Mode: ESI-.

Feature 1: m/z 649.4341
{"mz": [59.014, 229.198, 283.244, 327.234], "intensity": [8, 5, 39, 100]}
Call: C37H61O9- fits the precursor and fragments; [M-H]- of C37H62O9. Structure not assigned. Retention 14.7 min. Energy setting: 40.
Annotated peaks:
  327.234: C22H31O2-
  283.244: C21H31-
  229.198: C17H25-
  59.014: C2H3O2-

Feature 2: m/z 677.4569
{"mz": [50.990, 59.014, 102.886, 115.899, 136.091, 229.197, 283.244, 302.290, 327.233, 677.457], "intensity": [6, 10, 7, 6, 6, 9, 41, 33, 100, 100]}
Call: The ion is C44H62NaO4-. This ion alone may not settle the call. Confidence 0.98. Retention 14.7 min. Energy setting: 40.
Annotated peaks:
  677.457: C44H62NaO4- (precursor)
  327.233: C22H31O2-
  283.244: C21H31-
  229.197: C17H25-
  59.014: C2H3O2-

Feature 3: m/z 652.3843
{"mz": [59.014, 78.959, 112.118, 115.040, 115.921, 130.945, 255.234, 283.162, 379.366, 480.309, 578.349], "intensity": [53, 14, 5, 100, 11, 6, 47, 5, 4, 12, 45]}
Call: The ion is C31H59NO11P-. Likely class: Glycerophospholipids. Confidence 0.98. Retention 14.8 min. Energy setting: 40.
Annotated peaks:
  578.349: C28H53NO9P- (loss of C3H6O2)
  480.309: C23H47NO7P-
  255.234: C16H31O2-
  115.040: C5H7O3-
  78.959: O3P-
  59.014: C2H3O2-

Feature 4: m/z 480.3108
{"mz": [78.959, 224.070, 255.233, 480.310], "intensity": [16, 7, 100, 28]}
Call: The ion is C23H47NO7P-. Likely class: Glycerophospholipids. Confidence 1.00. Retention 14.8 min. Energy setting: 40.
Annotated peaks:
  480.310: C23H47NO7P- (precursor)
  255.233: C16H31O2-
  224.070: C7H15NO5P-
  78.959: O3P-

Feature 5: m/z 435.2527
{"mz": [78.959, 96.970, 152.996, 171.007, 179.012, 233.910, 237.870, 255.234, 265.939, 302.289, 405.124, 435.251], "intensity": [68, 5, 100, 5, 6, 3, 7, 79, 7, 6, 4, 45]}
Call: The ion is C21H40O7P-. Likely class: Glycerophospholipids. Possibly formed in the source. Confidence 1.00. Retention 14.8 min. Energy setting: 40.
Annotated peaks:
  435.251: C21H40O7P- (precursor)
  255.234: C16H31O2-
  179.012: C5H8O5P-
  171.007: C3H8O6P-
  152.996: C3H6O5P-
  96.970: H2O4P-
  78.959: O3P-

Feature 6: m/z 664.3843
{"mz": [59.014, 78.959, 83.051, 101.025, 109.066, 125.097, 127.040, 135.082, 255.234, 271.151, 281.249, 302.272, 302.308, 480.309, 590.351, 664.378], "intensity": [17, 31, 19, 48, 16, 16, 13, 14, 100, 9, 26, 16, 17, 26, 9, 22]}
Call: The ion is C32H59NO11P-. Likely class: Glycerophospholipids. Confidence 0.91. Retention 14.8 min. Energy setting: 40.
Annotated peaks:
  664.378: C32H59NO11P- (precursor)
  302.308: C18H40NO2-
  302.272: C17H36NO3-
  281.249: C18H33O2-
  255.234: C16H31O2-
  135.082: C9H11O-
  127.040: C6H7O3-
  125.097: C8H13O-
  109.066: C7H9O-
  101.025: C4H5O3-
  83.051: C5H7O-
  78.959: O3P-
  59.014: C2H3O2-

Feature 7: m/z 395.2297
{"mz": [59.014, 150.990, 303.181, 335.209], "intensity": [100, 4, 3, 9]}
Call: The ion is best explained as C18H35O9-. Retention 14.8 min. Energy setting: 40.
Annotated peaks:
  335.209: C16H31O7- (loss of C2H4O2)
  59.014: C2H3O2-

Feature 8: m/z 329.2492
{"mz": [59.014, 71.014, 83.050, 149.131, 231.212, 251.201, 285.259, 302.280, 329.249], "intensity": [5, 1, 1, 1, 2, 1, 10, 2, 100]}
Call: Likely formula C22H34O2 ([M-H]-, ion C22H33O2-). Likely class: Fatty Acyls. Confidence 0.98. Retention 14.8 min. Energy setting: 40.
Annotated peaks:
  329.249: C22H33O2- (precursor)
  285.259: C21H33- (loss of CO2)
  231.212: C17H27- (loss of C5H6O2)
  83.050: C5H7O-
  71.014: C3H3O2-
  59.014: C2H3O2-

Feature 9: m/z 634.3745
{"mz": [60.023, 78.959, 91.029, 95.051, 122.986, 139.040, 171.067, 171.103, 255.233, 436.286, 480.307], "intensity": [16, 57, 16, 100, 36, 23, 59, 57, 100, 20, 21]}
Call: Ion formula probably C31H57NO10P-. This ion alone may not settle the call. Confidence 0.72. Retention 14.9 min. Energy setting: 40.
Annotated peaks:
  436.286: C28H38NO3-
  255.233: C16H31O2-
  171.103: C9H15O3-
  171.067: C8H11O4-
  139.040: C7H7O3-
  122.986: C2H4O4P-
  95.051: C6H7O-
  78.959: O3P-

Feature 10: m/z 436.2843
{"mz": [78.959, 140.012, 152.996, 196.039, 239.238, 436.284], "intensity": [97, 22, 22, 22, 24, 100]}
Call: The ion is C21H43NO6P-. Likely class: Glycerophospholipids. Confidence 1.00. Retention 14.9 min. Energy setting: 40.
Annotated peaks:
  436.284: C21H43NO6P- (precursor)
  239.238: C16H31O-
  196.039: C5H11NO5P-
  152.996: C3H6O5P-
  140.012: C2H7NO4P-
  78.959: O3P-

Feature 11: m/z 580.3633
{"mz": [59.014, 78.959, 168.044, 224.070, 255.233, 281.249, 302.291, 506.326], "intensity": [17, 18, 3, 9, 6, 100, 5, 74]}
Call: The ion is C28H55NO9P-. Likely class: Glycerophospholipids. Confidence 1.00. Retention 15.0 min. Energy setting: 40.
Annotated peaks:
  506.326: C25H49NO7P- (loss of C3H6O2)
  281.249: C18H33O2-
  224.070: C7H15NO5P-
  78.959: O3P-
  59.014: C2H3O2-

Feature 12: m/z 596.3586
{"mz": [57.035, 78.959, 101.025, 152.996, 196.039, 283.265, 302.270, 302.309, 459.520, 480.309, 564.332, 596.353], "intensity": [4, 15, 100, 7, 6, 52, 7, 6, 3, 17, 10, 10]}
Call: Ion formula probably C28H55NO10P-. Likely class: Glycerophospholipids. Confidence 0.85. Retention 15.1 min. Energy setting: 40.
Annotated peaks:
  596.353: C28H55NO10P- (precursor)
  564.332: C27H51NO9P- (loss of CH4O)
  480.309: C27H44O7-•
  283.265: C18H35O2-
  196.039: C5H11NO5P-
  152.996: C3H6O5P-
  101.025: C4H5O3-
  78.959: O3P-

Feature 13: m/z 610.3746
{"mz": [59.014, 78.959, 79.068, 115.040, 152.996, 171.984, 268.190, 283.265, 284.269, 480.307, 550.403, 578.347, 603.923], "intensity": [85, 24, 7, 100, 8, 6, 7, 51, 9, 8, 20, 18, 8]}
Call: Ion formula probably C29H57NO10P-. This ion alone may not settle the call. Confidence 0.69. Retention 15.2 min. Energy setting: 40.
Annotated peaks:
  578.347: C28H53NO9P- (loss of CH4O)
  283.265: C18H35O2-
  152.996: C3H6O5P-
  115.040: C5H7O3-
  78.959: O3P-
  59.014: C2H3O2-

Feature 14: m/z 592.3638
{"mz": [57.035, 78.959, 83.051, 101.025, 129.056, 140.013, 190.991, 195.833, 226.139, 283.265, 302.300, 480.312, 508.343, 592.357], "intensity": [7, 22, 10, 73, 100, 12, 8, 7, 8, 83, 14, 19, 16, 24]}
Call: The ion is C29H55NO9P-. Likely class: Glycerophospholipids. Confidence 1.00. Retention 15.2 min. Energy setting: 40.
Annotated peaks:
  592.357: C29H55NO9P- (precursor)
  508.343: C25H51NO7P- (loss of C4H4O2)
  480.312: C23H47NO7P-
  283.265: C18H35O2-
  140.013: C2H7NO4P-
  129.056: C6H9O3-
  101.025: C4H5O3-
  83.051: C5H7O-
  78.959: O3P-
  57.035: C3H5O-

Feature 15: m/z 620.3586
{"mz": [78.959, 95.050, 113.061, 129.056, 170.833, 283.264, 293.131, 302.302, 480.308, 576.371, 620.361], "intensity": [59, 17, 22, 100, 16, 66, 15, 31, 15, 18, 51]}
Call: Ion formula probably C30H55NO10P-. This ion alone may not settle the call. Confidence 0.65. Retention 15.2 min. Energy setting: 40.
Annotated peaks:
  620.361: C30H55NO10P- (precursor)
  576.371: C29H55NO8P- (loss of CO2)
  293.131: C16H22O3P-
  283.264: C18H35O2-
  129.056: C6H9O3-
  113.061: C6H9O2-
  95.050: C6H7O-
  78.959: O3P-

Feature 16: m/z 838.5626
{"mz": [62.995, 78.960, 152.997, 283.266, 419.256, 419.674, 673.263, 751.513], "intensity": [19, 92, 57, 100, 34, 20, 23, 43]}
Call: Likely formula C46H82NO10P ([M-H]-, ion C46H81NO10P-). Likely class: Glycerophospholipids. Confidence 0.91. Retention 15.3 min. Energy setting: 40.
Annotated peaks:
  283.266: C18H35O2-
  152.997: C3H6O5P-
  78.960: O3P-

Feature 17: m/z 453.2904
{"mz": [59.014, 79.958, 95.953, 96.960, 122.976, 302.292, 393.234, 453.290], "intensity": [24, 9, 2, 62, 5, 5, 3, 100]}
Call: Likely formula C22H46O7S ([M-H]-, ion C22H45O7S-). Likely class: Organic sulfuric acids and derivatives. Confidence 0.97. Retention 15.3 min. Energy setting: 40.
Chance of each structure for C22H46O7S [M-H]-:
  2-[2-(2-hexadecoxyethoxy)ethoxy]ethyl hydrogen sulfate, CCCCCCCCCCCCCCCCOCCOCCOCCOS(=O)(=O)O: 0.43
  something else: 0.57
Annotated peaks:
  453.290: C22H45O7S- (precursor)
  393.234: C19H37O6S- (loss of C3H8O)
  122.976: C2H3O4S-
  96.960: HO4S-
  59.014: C2H3O2-

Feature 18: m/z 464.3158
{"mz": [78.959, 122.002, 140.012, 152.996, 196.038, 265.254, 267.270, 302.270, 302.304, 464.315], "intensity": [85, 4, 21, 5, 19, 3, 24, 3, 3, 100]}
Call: The ion is C23H47NO6P-. Likely class: Glycerophospholipids. Confidence 1.00. Retention 15.4 min. Energy setting: 40.
Annotated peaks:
  464.315: C23H47NO6P- (precursor)
  267.270: C18H35O-
  196.038: C5H11NO5P-
  152.996: C3H6O5P-
  140.012: C2H7NO4P-
  122.002: C2H5NO3P-
  78.959: O3P-

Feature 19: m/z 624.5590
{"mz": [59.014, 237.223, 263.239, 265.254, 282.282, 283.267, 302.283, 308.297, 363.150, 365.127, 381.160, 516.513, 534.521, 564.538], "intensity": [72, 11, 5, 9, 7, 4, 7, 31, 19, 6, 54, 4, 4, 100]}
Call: The ion is C38H74NO5-. Likely class: Sphingolipids. Confidence 1.00. Retention 15.4 min. Energy setting: 40.
Annotated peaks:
  564.538: C36H70NO3- (loss of C2H4O2)
  308.297: C20H38NO-
  282.282: C18H36NO-
  265.254: C18H33O-
  263.239: C18H31O-
  237.223: C16H29O-
  59.014: C2H3O2-

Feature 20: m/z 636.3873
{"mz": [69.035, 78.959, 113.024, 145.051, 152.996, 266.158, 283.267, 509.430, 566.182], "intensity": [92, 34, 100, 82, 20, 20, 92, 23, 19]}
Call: Likely formula C31H60NO10P ([M-H]-, ion C31H59NO10P-). Likely class: Glycerophospholipids. Confidence 0.95. Retention 15.5 min. Energy setting: 40.
Annotated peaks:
  152.996: C3H6O5P-
  145.051: C6H9O4-
  113.024: C5H5O3-
  78.959: O3P-
  69.035: C4H5O-

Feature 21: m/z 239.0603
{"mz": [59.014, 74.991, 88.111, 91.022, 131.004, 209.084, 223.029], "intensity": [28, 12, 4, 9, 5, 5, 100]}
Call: Formula C8H16O6S ([M-H]-), rings plus double bonds: 1. No structure assigned. Retention 15.6 min. Energy setting: 40.
Annotated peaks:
  223.029: C7H11O6S- (loss of CH4)
  91.022: C3H7OS-
  74.991: C2H3OS-
  59.014: C2H3O2-

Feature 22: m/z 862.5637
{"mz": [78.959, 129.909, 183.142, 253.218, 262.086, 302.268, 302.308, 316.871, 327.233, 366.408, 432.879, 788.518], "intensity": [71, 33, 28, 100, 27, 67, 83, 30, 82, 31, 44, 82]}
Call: [M+CH3COO]- of PC 38:7, C46H78NO8P. Confidence 0.95. Retention 15.6 min. Energy setting: 40.
Annotated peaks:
  327.233: C22H31O2-
  302.308: C18H40NO2-
  262.086: C10H17NO5P-
  253.218: C16H29O2-
  78.959: O3P-

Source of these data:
Organism or sample type: Mus musculus
Mass spectrometer: Thermo Q Exactive HF hybrid Orbitrap
Preparation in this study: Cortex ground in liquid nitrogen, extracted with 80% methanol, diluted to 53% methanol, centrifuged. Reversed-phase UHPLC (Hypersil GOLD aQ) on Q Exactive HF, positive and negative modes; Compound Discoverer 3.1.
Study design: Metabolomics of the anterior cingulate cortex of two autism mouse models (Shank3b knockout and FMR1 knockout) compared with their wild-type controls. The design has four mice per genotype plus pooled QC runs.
Sample metadata: material: anterior cingulate cortex; genotype: wild type; strain: FVB129 (wild-type control for FMR1); sample source: Anterior Cingulate Cortex
Study: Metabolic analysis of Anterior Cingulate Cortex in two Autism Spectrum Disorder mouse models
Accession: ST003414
